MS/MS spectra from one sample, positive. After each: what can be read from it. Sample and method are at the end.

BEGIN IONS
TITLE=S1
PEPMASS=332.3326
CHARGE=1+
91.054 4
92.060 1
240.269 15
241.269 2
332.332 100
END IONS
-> [M]+ of C23H42N: Benzyl-dimethyl-tetradecylammonium, CCCCCCCCCCCCCC[N+](C)(C)Cc1ccccc1, or an isomer much like it. Confidence 0.97. RT = 8.7 min.
Candidates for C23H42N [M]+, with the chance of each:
Benzyl-dimethyl-tetradecylammonium, CCCCCCCCCCCCCC[N+](C)(C)Cc1ccccc1, p=97%
other, p=3%
Assigned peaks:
m/z 332.332 C23H42N+ precursor
m/z 240.269 C16H34N+
m/z 91.054 C7H7+

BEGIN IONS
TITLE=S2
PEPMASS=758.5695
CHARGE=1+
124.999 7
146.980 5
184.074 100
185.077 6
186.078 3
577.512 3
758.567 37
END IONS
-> [M+H]+ of PC 34:2, C42H80NO8P. Confidence 0.97. RT = 8.8 min

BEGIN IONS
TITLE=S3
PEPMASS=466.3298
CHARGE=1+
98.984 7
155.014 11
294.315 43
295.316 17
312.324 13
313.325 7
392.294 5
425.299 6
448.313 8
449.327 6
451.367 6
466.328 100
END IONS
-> Ion C23H49NO6P+, likely [M+H]+ of C23H48NO6P; structure open. Confidence 0.96. RT = 8.8 min.
Candidates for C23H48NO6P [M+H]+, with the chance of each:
CCCCCCCCC=CCCCCCCCCNCCOP(=O)(O)OCC(O)CO (in silico), p=9%
other, p=91%
Assigned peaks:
m/z 466.328 C23H49NO6P+ precursor
m/z 392.294 C20H43NO4P+
m/z 312.324 C20H42NO+
m/z 294.315 C20H40N+
m/z 98.984 H4O4P+

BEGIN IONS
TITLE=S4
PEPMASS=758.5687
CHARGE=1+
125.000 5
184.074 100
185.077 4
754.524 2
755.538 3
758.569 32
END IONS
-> [M+H]+ of PC 34:2, C42H80NO8P (rule-based lipid annotation). Sum composition; the individual chains are not resolved. RT = 9.3 min

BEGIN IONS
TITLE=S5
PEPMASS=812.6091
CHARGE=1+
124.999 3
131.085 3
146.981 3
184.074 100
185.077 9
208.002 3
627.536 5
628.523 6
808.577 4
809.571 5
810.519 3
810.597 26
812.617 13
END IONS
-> Ion C46H87NO8P+, likely [M+H]+ of C46H86NO8P; structure open. Likely class: Glycerophospholipids. Confidence 0.97. RT = 9.7 min.
Assigned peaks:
m/z 812.617 C46H87NO8P+ precursor
m/z 627.536 C41H71O4+

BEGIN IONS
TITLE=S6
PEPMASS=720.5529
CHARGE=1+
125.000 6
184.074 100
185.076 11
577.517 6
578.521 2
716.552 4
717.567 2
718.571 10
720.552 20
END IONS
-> phosphatidylcholine; PC 31:0; C39H78NO8P; [M+H]+. Only the total of carbons and double bonds is known. RT = 10.0 min.
Assigned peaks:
m/z 720.552 C39H79NO8P+ precursor
m/z 577.517 C37H69O4+

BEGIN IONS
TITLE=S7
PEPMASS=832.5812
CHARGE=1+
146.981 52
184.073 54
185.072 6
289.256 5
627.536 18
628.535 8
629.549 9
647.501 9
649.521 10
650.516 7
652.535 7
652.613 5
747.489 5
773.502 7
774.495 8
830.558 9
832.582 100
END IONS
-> Composition C46H84NNaO8P+; not identified further. Another ion of the same compound would help confirm this. Confidence 0.93. RT = 10.0 min.
Assigned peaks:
m/z 832.582 C46H84NNaO8P+ precursor
m/z 747.489 C41H73NaO8P+

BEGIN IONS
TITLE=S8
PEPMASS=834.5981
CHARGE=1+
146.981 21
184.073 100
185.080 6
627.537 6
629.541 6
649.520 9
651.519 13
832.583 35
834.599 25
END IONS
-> [M+H]+ of PC 40:6, C48H84NO8P. Confidence 0.94. RT = 10.2 min.
Assigned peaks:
m/z 834.599 C48H85NO8P+ precursor
m/z 627.537 C41H71O4+

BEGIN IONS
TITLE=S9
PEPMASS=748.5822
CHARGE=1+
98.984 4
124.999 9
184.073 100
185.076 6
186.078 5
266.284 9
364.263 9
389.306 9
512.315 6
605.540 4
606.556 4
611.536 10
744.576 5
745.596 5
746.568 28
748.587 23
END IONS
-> [M+H]+ of PC 33:0, C41H82NO8P (rule-based lipid annotation). Only the total of carbons and double bonds is known. RT = 10.2 min.
Assigned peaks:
m/z 748.587 C41H83NO8P+ precursor
m/z 389.306 C25H41O3+
m/z 266.284 C18H36N+

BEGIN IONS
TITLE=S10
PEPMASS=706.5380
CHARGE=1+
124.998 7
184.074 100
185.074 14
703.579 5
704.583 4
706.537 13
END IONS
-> phosphatidylcholine; PC 30:0; C38H76NO8P; [M+H]+. RT = 10.3 min

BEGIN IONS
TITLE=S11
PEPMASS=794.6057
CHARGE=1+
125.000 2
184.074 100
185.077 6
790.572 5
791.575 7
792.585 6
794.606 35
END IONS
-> Lipid: PC O-38:5 (C46H84NO7P, [M+H]+). Only the total of carbons and double bonds is known. RT = 10.5 min

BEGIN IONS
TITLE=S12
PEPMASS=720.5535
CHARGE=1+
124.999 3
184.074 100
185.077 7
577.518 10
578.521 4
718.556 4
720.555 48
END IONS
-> [M+H]+ of PC 31:0, C39H78NO8P (rule-based lipid annotation). RT = 10.5 min.
Assigned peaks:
m/z 720.555 C39H79NO8P+ precursor
m/z 577.518 C37H69O4+

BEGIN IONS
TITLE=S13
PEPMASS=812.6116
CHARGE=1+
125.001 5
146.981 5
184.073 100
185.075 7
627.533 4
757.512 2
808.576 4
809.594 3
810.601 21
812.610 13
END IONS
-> Ion C46H87NO8P+, likely [M+H]+ of C46H86NO8P; structure open. Confidence 0.98. RT = 10.5 min

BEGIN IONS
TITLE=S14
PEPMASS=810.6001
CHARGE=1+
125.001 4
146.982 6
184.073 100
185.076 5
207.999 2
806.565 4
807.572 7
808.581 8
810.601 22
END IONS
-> Ion C46H85NO8P+, likely [M+H]+ of C46H84NO8P; structure open. Confidence 0.98. RT = 10.7 min

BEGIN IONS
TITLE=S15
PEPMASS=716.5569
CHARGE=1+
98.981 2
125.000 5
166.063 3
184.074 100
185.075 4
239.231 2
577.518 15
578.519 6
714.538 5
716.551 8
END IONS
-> Lipid: PC O-32:2 (C40H78NO7P, [M+H]+). Only the total of carbons and double bonds is known. RT = 10.7 min.
Assigned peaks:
m/z 577.518 C37H69O4+

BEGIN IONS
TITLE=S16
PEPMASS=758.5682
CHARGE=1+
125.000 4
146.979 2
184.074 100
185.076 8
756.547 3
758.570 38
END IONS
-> [M+H]+ of PC 34:2, C42H80NO8P. Confidence 0.97. RT = 10.8 min

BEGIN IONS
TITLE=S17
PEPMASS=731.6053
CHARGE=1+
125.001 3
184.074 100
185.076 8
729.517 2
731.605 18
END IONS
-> sphingomyelin; SM 36:1;O2; C41H83N2O6P; [M+H]+. Only the total of carbons and double bonds is known. RT = 10.8 min

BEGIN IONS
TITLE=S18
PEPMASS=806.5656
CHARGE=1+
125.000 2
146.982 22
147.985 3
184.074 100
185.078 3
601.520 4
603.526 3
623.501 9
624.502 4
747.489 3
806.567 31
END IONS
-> Ion C46H81NO8P+, likely [M+H]+ of C46H80NO8P; structure open. Likely class: Glycerophospholipids. Confidence 0.94. RT = 10.9 min.
Assigned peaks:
m/z 806.567 C46H81NO8P+ precursor
m/z 601.520 C39H69O4+

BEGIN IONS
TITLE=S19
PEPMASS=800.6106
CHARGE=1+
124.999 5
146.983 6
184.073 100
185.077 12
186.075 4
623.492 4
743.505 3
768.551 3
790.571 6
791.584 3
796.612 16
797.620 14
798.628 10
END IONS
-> Ion C45H87NO8P+, likely [M+H]+ of C45H86NO8P; structure open. Likely class: Glycerophospholipids. Confidence 0.98. RT = 10.9 min

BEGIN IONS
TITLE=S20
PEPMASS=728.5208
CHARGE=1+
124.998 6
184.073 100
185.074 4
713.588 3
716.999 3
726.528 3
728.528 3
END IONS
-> Lipid: PC 32:3 (C40H74NO8P, [M+H]+). RT = 10.9 min

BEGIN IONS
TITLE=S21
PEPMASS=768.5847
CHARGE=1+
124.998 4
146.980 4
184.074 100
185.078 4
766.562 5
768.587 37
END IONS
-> [M+H]+ of PC O-36:4, C44H82NO7P. Confidence 0.92. RT = 11.0 min

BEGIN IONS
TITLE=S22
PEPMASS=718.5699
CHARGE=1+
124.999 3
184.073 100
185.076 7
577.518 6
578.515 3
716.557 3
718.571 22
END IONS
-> Ion C40H81NO7P+, likely [M+H]+ of C40H80NO7P; structure open. Confidence 0.99. RT = 11.0 min.
Assigned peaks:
m/z 718.571 C40H81NO7P+ precursor
m/z 577.518 C37H69O4+

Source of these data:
Sample origin: Homo sapiens
Instrument: maXis
Preparation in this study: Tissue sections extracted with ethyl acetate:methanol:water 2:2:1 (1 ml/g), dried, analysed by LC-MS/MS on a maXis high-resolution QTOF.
This injection: extract: ethyl acetate:methanol:water 2:2:1; clinical group: cystic fibrosis; material: lung tissue
Study: Cystic Fibrosis Human lung tissue
Keywords: cystic fibrosis, human tissue, lung
Accession: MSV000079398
